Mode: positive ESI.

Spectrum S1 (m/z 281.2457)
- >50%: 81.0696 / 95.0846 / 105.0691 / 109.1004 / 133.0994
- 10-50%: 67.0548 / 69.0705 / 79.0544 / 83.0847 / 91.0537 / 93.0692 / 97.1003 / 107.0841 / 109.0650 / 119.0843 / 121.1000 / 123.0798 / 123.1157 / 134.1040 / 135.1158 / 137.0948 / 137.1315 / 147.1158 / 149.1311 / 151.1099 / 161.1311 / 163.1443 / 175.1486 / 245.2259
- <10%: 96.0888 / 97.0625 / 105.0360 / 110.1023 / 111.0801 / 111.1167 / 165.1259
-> Composition C18H33O2+; not identified further. Likely class: Fatty Acyls. It comes off at 361 s.
Annotated peaks: m/z 245.2259 C18H29+ (loss of 2 H2O) | m/z 165.1259 C11H17O+ | m/z 149.1311 C11H17+ | m/z 147.1158 C11H15+ | m/z 137.1315 C10H17+ | m/z 137.0948 C9H13O+ | m/z 135.1158 C10H15+ | m/z 123.1157 C9H15+ | m/z 123.0798 C8H11O+ | m/z 121.1000 C9H13+ | m/z 119.0843 C9H11+ | m/z 111.1167 C8H15+ | m/z 111.0801 C7H11O+ | m/z 109.1004 C8H13+ | m/z 109.0650 C7H9O+ | m/z 107.0841 C8H11+ | m/z 105.0691 C8H9+ | m/z 97.1003 C7H13+ | m/z 95.0846 C7H11+ | m/z 93.0692 C7H9+ | m/z 91.0537 C7H7+ | m/z 83.0847 C6H11+ | m/z 81.0696 C6H9+ | m/z 79.0544 C6H7+ | m/z 69.0705 C5H9+ | m/z 67.0548 C5H7+

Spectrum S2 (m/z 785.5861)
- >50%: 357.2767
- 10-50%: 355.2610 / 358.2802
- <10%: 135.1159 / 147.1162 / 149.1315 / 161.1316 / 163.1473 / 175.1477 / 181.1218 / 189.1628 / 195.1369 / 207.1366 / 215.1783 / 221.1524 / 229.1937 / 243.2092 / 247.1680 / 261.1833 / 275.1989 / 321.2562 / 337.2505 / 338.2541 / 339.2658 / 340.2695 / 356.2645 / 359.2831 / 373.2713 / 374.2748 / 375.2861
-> Composition C48H81O8+; not identified further. It comes off at 358 s.
Candidates for C24H40O4 [2M+H]+, with the chance of each: 0.30 Deoxycholic acid, CC(CCC(=O)O)C1CCC2C3CCC4CC(O)CCC4(C)C3CC(O)C12C | 0.13 ChenoDeoxyCholic acid, CC(CCC(=O)O)C1CCC2C3C(O)CC4CC(O)CCC4(C)C3CCC12C | 0.05 Hyodeoxycholic acid, CC(CCC(=O)O)C1CCC2C3CC(O)C4CC(O)CCC4(C)C3CCC12C | 0.04 CC(CCC(=O)O)C1CCC2C3CCC4CC(O)CCC4(C)C3C(O)CC12C | 0.03 1beta,3alpha-Dihydroxy-5beta-cholan-24-oic Acid, CC(CCC(=O)O)C1CCC2C3CCC4CC(O)CC(O)C4(C)C3CCC12C | 0.45 something else
Annotated peaks: m/z 373.2713 C24H37O3+ | m/z 357.2767 C24H37O2+ | m/z 355.2610 C24H35O2+ | m/z 339.2658 C24H35O+ | m/z 337.2505 C24H33O+

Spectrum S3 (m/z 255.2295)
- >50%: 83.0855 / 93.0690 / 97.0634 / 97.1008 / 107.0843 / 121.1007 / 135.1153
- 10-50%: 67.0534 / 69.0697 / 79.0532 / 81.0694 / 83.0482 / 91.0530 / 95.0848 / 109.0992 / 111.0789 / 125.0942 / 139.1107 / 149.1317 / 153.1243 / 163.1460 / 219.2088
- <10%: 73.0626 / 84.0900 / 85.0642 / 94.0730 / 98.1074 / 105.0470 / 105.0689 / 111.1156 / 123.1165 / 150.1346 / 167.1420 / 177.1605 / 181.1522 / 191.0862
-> Composition C16H31O2+; not identified further. Likely class: Fatty Acyls. It comes off at 382 s.
Annotated peaks: m/z 219.2088 C16H27+ (loss of 2 H2O) | m/z 167.1420 C11H19O+ (loss of C5H12O) | m/z 139.1107 C9H15O+ | m/z 135.1153 C10H15+ | m/z 123.1165 C9H15+ | m/z 121.1007 C9H13+ | m/z 111.1156 C8H15+ | m/z 111.0789 C7H11O+ | m/z 107.0843 C8H11+ | m/z 105.0689 C8H9+ | m/z 97.1008 C7H13+ | m/z 97.0634 C6H9O+ | m/z 95.0848 C7H11+ | m/z 93.0690 C7H9+ | m/z 91.0530 C7H7+ | m/z 85.0642 C5H9O+ | m/z 83.0855 C6H11+ | m/z 83.0482 C5H7O+ | m/z 81.0694 C6H9+ | m/z 79.0532 C6H7+ | m/z 69.0697 C5H9+ | m/z 67.0534 C5H7+

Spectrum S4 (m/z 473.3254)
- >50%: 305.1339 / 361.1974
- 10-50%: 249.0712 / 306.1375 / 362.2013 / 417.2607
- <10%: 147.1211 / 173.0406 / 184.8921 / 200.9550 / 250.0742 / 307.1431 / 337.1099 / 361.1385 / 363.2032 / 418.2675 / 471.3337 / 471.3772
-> Likely formula C29H45O3P ([M+H]+, ion C29H46O3P+). It comes off at 554 s.
Candidates for C29H45O3P [M+H]+, with the chance of each: 0.25 CC(C)(C)c1ccc(OP(C)(=O)Oc2ccc(C(C)(C)C)cc2C(C)(C)C)c(C(C)(C)C)c1 | 0.14 bis(2,4-ditert-butylphenyl) methyl phosphite, COP(Oc1ccc(C(C)(C)C)cc1C(C)(C)C)Oc1ccc(C(C)(C)C)cc1C(C)(C)C | 0.11 Cc1cc(C(C)(C)C)c(OP(O)Oc2ccc(C(C)(C)C)cc2C(C)(C)C)c(C(C)(C)C)c1 | 0.50 something else
Annotated peaks: m/z 417.2607 C25H38O3P+ (loss of C4H8) | m/z 361.1974 C21H30O3P+ | m/z 305.1339 C17H22O3P+

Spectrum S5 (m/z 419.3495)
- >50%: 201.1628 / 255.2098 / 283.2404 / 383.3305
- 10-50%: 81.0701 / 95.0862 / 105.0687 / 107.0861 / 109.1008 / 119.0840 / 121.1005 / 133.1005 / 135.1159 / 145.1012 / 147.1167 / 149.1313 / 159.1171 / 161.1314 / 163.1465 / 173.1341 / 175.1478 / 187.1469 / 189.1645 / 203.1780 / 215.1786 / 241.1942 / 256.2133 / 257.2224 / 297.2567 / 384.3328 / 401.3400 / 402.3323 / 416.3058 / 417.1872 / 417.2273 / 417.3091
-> Composition C27H47O3+; not identified further. Likely class: Steroids and steroid derivatives. It comes off at 350 s.
Annotated peaks: m/z 401.3400 C27H45O2+ (loss of H2O) | m/z 383.3305 C27H43O+ (loss of 2 H2O) | m/z 215.1786 C16H23+ | m/z 203.1780 C15H23+ | m/z 201.1628 C15H21+ | m/z 189.1645 C14H21+ | m/z 187.1469 C14H19+ | m/z 175.1478 C13H19+ | m/z 173.1341 C13H17+ | m/z 161.1314 C12H17+ | m/z 159.1171 C12H15+ | m/z 149.1313 C11H17+ | m/z 147.1167 C11H15+ | m/z 145.1012 C11H13+ | m/z 135.1159 C10H15+ | m/z 133.1005 C10H13+ | m/z 121.1005 C9H13+ | m/z 119.0840 C9H11+ | m/z 109.1008 C8H13+ | m/z 107.0861 C8H11+ | m/z 105.0687 C8H9+ | m/z 95.0862 C7H11+ | m/z 81.0701 C6H9+

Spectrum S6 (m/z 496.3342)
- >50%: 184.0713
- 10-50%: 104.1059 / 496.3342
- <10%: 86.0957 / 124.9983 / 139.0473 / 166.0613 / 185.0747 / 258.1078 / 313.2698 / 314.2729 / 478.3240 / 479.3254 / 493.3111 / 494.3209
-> Composition C24H51NO7P+; not identified further. Likely class: Glycerophospholipids. It comes off at 386 s.
Annotated peaks: m/z 124.9983 C2H6O4P+ | m/z 104.1059 C5H14NO+

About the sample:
Organism: Homo sapiens
Acquired on: impact
This injection: material: Stool; method: C18 RP-UHPLC, positive mode, Bruker Maxis Impact
Project: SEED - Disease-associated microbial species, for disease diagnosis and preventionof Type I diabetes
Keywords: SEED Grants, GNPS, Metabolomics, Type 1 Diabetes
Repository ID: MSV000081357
